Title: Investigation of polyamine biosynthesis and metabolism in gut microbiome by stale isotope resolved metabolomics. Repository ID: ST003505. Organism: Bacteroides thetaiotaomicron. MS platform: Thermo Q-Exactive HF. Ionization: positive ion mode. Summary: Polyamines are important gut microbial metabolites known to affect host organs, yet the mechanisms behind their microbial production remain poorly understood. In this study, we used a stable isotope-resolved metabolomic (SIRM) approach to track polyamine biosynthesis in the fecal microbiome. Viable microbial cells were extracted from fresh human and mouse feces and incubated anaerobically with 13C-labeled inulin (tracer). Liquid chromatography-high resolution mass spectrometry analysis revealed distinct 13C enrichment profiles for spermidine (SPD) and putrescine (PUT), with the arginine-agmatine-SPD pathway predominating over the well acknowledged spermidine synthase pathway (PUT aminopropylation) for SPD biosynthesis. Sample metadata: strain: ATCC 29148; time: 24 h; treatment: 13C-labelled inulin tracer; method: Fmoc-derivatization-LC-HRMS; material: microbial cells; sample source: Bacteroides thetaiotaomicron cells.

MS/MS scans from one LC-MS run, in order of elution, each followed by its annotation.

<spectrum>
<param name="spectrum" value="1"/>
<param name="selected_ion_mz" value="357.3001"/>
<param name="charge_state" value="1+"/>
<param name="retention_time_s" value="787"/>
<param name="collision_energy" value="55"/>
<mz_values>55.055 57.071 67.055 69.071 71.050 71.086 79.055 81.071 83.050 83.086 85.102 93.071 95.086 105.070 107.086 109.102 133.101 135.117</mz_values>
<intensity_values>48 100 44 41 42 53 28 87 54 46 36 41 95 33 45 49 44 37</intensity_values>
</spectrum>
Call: Main product ions: 95.086 C7H11+, 81.071 C6H9+, 57.071 C4H9+. C21H41O4+; most likely C21H40O4 as [M+H]+. No structure assigned.

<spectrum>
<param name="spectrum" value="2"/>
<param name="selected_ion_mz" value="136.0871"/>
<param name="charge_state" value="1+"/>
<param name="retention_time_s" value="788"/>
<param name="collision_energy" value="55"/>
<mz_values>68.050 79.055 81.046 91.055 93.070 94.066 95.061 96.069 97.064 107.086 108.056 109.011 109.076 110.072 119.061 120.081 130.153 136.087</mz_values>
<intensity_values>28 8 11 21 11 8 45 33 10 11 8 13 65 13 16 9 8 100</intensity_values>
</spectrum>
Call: Assigned ions: 109.076 C6H9N2+, 95.061 C5H7N2+. Ion formula C7H10N3+; adduct and structure open.

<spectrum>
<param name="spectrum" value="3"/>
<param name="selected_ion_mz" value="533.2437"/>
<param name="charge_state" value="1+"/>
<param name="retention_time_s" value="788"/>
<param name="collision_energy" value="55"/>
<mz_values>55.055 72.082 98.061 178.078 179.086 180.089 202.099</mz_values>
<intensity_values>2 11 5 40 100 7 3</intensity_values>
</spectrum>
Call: Peaks explained: 179.086 C14H11+, 72.082 C4H10N+. C34H33N2O4+; most likely C34H32N2O4 as [M+H]+. No structure assigned.
Possible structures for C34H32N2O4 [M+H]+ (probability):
- O=C(NCCCCNC(=O)OCC1c2ccccc2-c2ccccc21)OCC1c2ccccc2-c2ccccc21 (in silico): 23%
- other: 77%

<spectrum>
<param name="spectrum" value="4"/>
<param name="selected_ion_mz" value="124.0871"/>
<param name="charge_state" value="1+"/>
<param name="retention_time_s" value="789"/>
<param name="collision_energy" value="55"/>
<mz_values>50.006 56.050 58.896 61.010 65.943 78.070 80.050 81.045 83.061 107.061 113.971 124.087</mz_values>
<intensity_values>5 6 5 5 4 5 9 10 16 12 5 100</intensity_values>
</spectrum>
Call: Peaks explained: 107.061 C6H7N2+, 83.061 C4H7N2+, 81.045 C4H5N2+, 80.050 C5H6N+. Ion formula C6H10N3+; adduct and structure open.

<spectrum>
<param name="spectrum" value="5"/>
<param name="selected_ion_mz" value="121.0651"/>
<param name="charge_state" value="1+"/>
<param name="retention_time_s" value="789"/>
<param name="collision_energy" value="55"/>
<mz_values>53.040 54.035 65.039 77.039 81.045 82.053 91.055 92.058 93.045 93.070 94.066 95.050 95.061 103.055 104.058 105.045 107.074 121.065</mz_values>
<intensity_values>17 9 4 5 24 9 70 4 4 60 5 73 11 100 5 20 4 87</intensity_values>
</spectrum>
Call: Fragment formulas: 103.055 C8H7+, 95.050 C6H7O+, 93.070 C7H9+, 91.055 C7H7+. Ion formula C8H9O+; adduct and structure open. Possibly formed in the source.

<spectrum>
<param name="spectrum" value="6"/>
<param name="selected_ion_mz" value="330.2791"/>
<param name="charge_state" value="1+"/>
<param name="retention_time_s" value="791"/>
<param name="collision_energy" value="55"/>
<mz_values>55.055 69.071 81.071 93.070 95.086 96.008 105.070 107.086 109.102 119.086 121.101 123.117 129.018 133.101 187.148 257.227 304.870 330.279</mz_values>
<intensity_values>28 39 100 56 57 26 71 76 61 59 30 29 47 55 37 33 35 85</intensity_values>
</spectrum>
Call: Assigned ions: 119.086 C9H11+, 109.102 C8H13+, 107.086 C8H11+, 105.070 C8H9+, 95.086 C7H11+, 81.071 C6H9+. Ion formula probably C22H36NO+.

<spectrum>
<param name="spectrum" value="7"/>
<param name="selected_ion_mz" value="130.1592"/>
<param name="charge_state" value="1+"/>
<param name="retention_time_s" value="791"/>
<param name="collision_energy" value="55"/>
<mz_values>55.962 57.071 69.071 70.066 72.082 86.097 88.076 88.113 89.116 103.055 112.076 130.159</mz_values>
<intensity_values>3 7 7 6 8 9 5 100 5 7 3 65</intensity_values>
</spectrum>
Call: Assigned ions: 88.113 C5H14N+, 86.097 C5H12N+, 72.082 C4H10N+, 69.071 C5H9+, 57.071 C4H9+. Ion formula C8H20N+; adduct and structure open.

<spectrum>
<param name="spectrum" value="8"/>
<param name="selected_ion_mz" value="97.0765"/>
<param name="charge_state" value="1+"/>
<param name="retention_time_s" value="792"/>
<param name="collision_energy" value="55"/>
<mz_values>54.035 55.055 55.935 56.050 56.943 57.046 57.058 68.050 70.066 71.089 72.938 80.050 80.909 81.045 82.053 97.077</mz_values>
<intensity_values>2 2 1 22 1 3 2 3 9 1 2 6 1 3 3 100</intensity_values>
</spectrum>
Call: Ion formula C5H9N2+; adduct and structure open.

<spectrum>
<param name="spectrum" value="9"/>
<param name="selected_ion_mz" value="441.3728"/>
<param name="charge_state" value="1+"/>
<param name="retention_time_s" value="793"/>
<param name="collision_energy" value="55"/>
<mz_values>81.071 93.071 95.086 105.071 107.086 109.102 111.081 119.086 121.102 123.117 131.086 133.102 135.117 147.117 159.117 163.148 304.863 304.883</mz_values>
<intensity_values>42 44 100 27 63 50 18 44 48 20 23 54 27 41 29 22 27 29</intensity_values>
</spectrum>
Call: Fragment formulas: 133.102 C10H13+, 121.102 C9H13+, 119.086 C9H11+, 109.102 C8H13+, 107.086 C8H11+, 95.086 C7H11+. Ion formula C30H49O2+; adduct and structure open. Class: Prenol lipids.

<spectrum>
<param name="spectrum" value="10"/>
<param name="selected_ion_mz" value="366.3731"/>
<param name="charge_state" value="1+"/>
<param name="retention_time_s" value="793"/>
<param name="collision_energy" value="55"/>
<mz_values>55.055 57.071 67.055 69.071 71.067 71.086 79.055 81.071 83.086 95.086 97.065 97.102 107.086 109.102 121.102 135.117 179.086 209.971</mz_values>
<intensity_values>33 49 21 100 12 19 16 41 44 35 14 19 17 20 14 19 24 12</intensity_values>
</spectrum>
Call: Assigned ions: 69.071 C5H9+, 57.071 C4H9+. Ion formula C24H48NO+; adduct and structure open.

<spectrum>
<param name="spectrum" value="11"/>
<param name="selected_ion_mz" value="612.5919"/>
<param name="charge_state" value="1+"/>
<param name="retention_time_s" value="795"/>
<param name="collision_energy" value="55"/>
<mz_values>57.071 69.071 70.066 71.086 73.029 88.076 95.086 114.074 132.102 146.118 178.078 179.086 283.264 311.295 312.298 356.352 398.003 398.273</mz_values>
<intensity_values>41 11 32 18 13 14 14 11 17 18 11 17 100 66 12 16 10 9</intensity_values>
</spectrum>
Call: Fragments: 283.264 C18H35O2+, 71.086 C5H11+, 57.071 C4H9+. Ion formula C38H78NO4+; adduct and structure open.

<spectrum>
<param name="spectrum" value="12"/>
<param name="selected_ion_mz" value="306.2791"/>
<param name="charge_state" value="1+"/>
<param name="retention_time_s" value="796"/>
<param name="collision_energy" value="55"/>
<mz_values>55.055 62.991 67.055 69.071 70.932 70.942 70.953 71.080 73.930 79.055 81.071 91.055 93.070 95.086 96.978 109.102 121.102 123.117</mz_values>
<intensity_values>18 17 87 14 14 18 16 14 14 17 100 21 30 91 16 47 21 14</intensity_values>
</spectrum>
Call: Ion formula C20H36NO+; adduct and structure open.

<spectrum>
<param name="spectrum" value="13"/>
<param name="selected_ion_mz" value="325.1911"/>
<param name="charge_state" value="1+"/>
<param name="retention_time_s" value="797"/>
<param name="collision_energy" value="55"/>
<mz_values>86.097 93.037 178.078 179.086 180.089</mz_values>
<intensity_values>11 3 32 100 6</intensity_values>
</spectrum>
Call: Fragments: 179.086 C14H11+, 86.097 C5H12N+. Ion formula C20H25N2O2+; adduct and structure open.

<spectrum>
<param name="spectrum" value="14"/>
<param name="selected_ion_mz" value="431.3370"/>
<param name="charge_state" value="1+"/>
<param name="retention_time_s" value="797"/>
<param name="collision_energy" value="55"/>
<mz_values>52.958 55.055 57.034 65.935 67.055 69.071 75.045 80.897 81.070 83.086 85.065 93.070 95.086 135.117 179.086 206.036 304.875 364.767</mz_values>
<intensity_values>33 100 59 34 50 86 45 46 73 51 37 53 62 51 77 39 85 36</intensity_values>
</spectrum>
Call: Peaks explained: 95.086 C7H11+, 93.070 C7H9+, 81.070 C6H9+, 69.071 C5H9+, 57.034 C3H5O+, 55.055 C4H7+. C24H47O6+; most likely C24H46O6 as [M+H]+. No structure assigned.

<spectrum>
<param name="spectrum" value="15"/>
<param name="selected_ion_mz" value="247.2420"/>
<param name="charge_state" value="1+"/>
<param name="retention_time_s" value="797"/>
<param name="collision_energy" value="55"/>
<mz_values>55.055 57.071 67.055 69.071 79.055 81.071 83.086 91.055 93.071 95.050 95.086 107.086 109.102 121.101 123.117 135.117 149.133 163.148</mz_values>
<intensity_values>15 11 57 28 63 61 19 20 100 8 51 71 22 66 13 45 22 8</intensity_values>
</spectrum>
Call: Main product ions: 107.086 C8H11+, 93.071 C7H9+. Ion formula C18H31+; adduct and structure open.

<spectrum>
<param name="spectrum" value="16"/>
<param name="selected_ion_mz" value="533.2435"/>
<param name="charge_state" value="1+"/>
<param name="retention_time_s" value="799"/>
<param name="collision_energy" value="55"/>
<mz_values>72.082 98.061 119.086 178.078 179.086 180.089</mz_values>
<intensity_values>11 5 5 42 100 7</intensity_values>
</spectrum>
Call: Assigned ions: 179.086 C14H11+, 98.061 C5H8NO+, 72.082 C4H10N+. C34H33N2O4+; most likely C34H32N2O4 as [M+H]+. No structure assigned.
Possible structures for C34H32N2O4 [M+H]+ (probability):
- O=C(NCCCCNC(=O)OCC1c2ccccc2-c2ccccc21)OCC1c2ccccc2-c2ccccc21 (in silico): 23%
- other: 77%

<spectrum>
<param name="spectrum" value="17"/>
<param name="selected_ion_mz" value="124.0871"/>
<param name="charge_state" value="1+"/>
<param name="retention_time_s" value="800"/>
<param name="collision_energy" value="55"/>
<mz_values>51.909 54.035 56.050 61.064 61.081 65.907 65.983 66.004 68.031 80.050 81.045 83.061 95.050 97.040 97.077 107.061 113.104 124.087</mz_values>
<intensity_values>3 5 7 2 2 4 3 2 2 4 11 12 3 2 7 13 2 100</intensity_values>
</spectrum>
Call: Fragment formulas: 107.061 C6H7N2+, 83.061 C4H7N2+, 81.045 C4H5N2+. Ion formula C6H10N3+; adduct and structure open.

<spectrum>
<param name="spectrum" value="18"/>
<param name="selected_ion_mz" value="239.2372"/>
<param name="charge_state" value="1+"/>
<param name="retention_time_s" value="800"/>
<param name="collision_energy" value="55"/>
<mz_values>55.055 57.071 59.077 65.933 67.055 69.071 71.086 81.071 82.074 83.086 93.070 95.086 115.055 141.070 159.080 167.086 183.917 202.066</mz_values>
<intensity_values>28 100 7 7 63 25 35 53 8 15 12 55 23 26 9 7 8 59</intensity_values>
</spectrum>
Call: Assigned ions: 67.055 C5H7+, 57.071 C4H9+. Ion formula C16H31O+; adduct and structure open.
Possible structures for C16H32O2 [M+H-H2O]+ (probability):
- Palmitic acid, CCCCCCCCCCCCCCCC(=O)O: 13%
- CCCCCCCCCCCC(=O)CCC(C)O (in silico): 7%
- 1-hydroxyhexadecan-4-one, CCCCCCCCCCCCC(=O)CCCO: 7%
- 1-hydroxyhexadecan-5-one, CCCCCCCCCCCC(=O)CCCCO: 6%
- CCCCCCCCCCCCC(=O)CC(C)O (in silico): 3%
- other: 64%

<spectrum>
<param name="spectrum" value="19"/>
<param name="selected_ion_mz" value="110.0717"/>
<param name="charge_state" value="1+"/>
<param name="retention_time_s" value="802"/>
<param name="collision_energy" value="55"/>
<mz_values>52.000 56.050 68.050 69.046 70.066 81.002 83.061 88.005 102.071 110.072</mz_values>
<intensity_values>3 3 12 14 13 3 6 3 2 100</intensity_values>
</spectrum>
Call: Assigned ions: 70.066 C4H8N+, 69.046 C3H5N2+, 68.050 C4H6N+. Ion formula C5H8N3+; adduct and structure open.

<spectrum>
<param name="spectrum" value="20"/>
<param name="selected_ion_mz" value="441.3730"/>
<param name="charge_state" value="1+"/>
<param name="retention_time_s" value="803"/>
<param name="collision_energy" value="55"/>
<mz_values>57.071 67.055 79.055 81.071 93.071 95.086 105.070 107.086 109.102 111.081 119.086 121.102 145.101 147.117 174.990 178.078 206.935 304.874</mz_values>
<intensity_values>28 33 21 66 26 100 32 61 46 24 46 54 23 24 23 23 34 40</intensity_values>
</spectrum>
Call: Peaks explained: 121.102 C9H13+, 107.086 C8H11+, 95.086 C7H11+, 81.071 C6H9+. Ion formula C30H49O2+; adduct and structure open.

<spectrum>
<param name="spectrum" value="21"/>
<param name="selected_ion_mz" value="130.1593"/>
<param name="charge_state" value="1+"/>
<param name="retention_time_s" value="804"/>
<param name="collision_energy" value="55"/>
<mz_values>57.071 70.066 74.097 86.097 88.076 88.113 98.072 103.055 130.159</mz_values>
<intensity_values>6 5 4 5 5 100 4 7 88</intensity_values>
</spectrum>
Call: Assigned ions: 88.113 C5H14N+, 86.097 C5H12N+, 57.071 C4H9+. Ion formula C8H20N+; adduct and structure open.

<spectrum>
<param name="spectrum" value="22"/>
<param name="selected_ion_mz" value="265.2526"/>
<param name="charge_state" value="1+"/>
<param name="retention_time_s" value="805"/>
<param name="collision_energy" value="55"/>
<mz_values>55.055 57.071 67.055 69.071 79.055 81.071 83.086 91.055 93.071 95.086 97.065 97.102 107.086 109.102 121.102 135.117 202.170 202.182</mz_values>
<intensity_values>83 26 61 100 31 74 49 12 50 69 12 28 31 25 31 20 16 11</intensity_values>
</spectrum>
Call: Fragments: 81.071 C6H9+, 69.071 C5H9+, 55.055 C4H7+. C18H33O+; most likely C18H34O2 as [M+H-H2O]+. No structure assigned. Class: Fatty Acyls.

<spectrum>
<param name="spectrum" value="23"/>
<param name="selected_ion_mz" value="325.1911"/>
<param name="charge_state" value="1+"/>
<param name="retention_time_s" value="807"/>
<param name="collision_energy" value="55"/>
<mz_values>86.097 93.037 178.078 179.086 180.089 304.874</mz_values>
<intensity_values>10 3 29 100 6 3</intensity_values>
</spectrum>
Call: Peaks explained: 179.086 C14H11+, 86.097 C5H12N+. Ion formula C20H25N2O2+; adduct and structure open.

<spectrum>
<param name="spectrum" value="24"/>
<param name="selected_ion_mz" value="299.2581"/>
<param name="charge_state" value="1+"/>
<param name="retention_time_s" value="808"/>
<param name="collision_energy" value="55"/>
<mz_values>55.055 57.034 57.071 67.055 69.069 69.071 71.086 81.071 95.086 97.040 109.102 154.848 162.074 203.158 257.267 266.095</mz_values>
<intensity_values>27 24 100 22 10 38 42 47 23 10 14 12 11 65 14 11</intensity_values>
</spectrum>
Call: Fragment formulas: 81.071 C6H9+, 71.086 C5H11+, 69.071 C5H9+, 57.071 C4H9+. Ion formula C18H35O3+; adduct and structure open.

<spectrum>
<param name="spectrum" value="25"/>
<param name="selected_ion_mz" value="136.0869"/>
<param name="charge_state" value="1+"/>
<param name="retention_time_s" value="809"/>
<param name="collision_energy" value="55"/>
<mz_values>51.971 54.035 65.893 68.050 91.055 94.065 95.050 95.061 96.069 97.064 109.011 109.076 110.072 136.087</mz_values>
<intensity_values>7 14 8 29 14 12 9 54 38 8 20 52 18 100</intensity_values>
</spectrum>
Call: Main product ions: 110.072 C5H8N3+, 109.076 C6H9N2+, 95.061 C5H7N2+, 94.065 C6H8N+, 68.050 C4H6N+, 54.035 C3H4N+. Ion formula C7H10N3+; adduct and structure open.

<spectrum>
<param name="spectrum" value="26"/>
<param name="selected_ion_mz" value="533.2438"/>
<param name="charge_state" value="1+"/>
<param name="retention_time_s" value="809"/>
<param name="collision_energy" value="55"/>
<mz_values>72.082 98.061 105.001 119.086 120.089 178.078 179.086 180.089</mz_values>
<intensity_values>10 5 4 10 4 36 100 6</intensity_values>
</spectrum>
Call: Fragments: 179.086 C14H11+, 119.086 C9H11+, 98.061 C5H8NO+, 72.082 C4H10N+. C34H33N2O4+; most likely C34H32N2O4 as [M+H]+. No structure assigned.
Possible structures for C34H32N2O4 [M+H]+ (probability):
- O=C(NCCCCNC(=O)OCC1c2ccccc2-c2ccccc21)OCC1c2ccccc2-c2ccccc21 (in silico): 23%
- other: 77%

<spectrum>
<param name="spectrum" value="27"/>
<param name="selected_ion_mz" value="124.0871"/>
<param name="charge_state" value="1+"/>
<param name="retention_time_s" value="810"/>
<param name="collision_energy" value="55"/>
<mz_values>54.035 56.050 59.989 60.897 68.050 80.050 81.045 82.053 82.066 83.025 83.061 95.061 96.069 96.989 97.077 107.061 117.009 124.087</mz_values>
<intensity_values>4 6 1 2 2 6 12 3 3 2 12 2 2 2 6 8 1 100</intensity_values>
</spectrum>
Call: Main product ions: 107.061 C6H7N2+, 83.061 C4H7N2+, 81.045 C4H5N2+, 80.050 C5H6N+. Ion formula C6H10N3+; adduct and structure open.

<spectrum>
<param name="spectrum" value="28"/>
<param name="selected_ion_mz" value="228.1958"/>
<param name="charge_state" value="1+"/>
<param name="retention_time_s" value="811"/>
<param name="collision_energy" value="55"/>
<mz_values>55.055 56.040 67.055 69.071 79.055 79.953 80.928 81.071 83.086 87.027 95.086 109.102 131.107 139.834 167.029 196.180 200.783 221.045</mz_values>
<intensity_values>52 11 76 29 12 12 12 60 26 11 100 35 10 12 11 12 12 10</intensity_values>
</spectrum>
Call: Fragments: 95.086 C7H11+, 67.055 C5H7+. Ion formula C13H26NO2+; adduct and structure open.

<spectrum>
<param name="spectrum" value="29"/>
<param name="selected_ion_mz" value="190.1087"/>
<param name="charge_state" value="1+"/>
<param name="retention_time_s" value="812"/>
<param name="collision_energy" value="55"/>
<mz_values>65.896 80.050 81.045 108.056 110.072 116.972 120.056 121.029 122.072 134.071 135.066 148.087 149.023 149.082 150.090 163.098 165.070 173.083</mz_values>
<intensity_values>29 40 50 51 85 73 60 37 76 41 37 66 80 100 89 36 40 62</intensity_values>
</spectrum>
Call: Main product ions: 173.083 C9H9N4+, 149.082 C7H9N4+, 148.087 C8H10N3+, 122.072 C6H8N3+, 120.056 C6H6N3+, 110.072 C5H8N3+. Ion formula C9H12N5+; adduct and structure open.
